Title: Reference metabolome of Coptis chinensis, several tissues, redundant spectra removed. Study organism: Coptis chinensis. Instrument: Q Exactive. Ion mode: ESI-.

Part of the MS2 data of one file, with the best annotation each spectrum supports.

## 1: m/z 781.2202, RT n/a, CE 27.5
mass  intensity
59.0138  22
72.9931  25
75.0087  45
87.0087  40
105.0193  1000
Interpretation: No annotation.

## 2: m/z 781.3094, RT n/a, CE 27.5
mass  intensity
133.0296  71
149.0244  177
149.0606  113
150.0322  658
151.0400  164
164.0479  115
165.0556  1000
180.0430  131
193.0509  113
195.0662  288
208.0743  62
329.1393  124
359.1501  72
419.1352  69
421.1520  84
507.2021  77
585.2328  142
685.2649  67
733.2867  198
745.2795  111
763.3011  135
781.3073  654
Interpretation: Not annotated.

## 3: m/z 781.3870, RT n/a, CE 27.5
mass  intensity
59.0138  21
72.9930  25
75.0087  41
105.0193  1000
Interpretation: No annotation.
